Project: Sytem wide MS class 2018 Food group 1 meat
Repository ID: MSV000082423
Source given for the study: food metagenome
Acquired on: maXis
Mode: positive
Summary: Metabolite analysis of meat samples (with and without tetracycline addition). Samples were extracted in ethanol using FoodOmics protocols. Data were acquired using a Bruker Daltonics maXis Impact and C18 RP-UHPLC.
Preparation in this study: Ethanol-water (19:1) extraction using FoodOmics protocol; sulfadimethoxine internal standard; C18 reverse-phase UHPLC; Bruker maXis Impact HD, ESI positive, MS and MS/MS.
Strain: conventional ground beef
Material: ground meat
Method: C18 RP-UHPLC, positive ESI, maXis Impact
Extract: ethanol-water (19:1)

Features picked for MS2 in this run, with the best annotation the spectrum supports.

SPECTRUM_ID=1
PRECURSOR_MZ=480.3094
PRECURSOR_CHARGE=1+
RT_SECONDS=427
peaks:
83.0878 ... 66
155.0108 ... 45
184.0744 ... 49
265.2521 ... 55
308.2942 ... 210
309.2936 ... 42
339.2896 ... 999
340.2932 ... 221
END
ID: Lipid: LPE 18:1 (C23H46NO7P, [M+H]+).
Assigned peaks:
339.2896 C21H39O3+
308.2942 C20H38NO+
265.2521 C18H33O+
155.0108 C3H8O5P+

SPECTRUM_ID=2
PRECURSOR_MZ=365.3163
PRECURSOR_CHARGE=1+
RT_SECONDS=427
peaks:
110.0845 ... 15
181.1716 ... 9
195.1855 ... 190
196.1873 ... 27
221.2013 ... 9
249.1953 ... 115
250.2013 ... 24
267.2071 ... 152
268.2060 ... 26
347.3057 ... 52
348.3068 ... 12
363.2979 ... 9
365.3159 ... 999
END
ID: Ion formula C22H41N2O2+; adduct and structure open. (p = 0.99).
Assigned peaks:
365.3159 C22H41N2O2+ precursor
347.3057 C22H39N2O+
267.2071 C15H27N2O2+
249.1953 C15H25N2O+
221.2013 C14H25N2+
195.1855 C12H23N2+

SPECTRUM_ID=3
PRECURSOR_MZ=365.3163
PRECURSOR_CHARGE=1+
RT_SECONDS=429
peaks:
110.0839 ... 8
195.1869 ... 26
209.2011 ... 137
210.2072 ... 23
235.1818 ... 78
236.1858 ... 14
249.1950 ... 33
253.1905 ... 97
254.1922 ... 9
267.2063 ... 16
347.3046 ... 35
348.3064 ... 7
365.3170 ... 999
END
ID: Ion formula C22H41N2O2+; adduct and structure open. (p = 0.97).
Assigned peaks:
365.3170 C22H41N2O2+ precursor
347.3046 C22H39N2O+
267.2063 C15H27N2O2+
253.1905 C14H25N2O2+
249.1950 C15H25N2O+
235.1818 C14H23N2O+
209.2011 C13H25N2+

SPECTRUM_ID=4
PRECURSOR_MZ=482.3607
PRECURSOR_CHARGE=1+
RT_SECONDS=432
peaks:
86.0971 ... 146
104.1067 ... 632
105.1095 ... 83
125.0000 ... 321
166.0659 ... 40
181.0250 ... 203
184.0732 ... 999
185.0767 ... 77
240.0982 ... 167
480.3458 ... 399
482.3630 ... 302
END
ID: C24H52NO6P, [M+H]+: LPC O-16:0 or an isomer (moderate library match). The spectrum gives chain length, not branching or attachment site. (ether lysophosphatidylcholine).
Assigned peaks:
482.3630 C24H53NO6P+ precursor
184.0732 C5H15NO4P+
125.0000 C2H6O4P+
104.1067 C5H14NO+
86.0971 C5H12N+

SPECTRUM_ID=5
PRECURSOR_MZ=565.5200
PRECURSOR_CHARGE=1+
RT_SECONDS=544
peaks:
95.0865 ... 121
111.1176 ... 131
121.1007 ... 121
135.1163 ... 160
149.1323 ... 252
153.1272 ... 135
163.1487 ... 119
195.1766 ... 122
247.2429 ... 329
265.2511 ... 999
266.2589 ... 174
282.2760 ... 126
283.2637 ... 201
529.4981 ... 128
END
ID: Ion formula C36H69O4+; adduct and structure open. Class: Fatty Acyls. (p = 1.00).
Assigned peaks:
529.4981 C36H65O2+
283.2637 C18H35O2+
265.2511 C18H33O+
247.2429 C18H31+
163.1487 C12H19+
153.1272 C10H17O+
149.1323 C11H17+
135.1163 C10H15+
121.1007 C9H13+
111.1176 C8H15+
95.0865 C7H11+

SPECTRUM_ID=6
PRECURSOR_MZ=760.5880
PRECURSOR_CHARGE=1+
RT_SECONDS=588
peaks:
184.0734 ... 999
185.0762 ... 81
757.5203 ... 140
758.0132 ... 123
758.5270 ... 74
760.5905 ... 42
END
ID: [M+H]+ of PC 34:1, C42H82NO8P. (p = 0.97).
Assigned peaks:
760.5905 C42H83NO8P+ precursor
184.0734 C5H15NO4P+

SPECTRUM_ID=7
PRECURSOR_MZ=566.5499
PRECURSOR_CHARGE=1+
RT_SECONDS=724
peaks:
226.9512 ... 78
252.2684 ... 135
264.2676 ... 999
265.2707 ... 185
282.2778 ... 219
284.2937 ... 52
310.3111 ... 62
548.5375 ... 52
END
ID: Fragments are those of a ceramide. Mass fits Cer 18:1;O2/18:0, C36H71NO3, as [M+H]+.
Assigned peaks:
548.5375 C36H70NO2+
310.3111 C20H40NO+
284.2937 C18H38NO+
282.2778 C18H36NO+
264.2676 C18H34N+
252.2684 C17H34N+
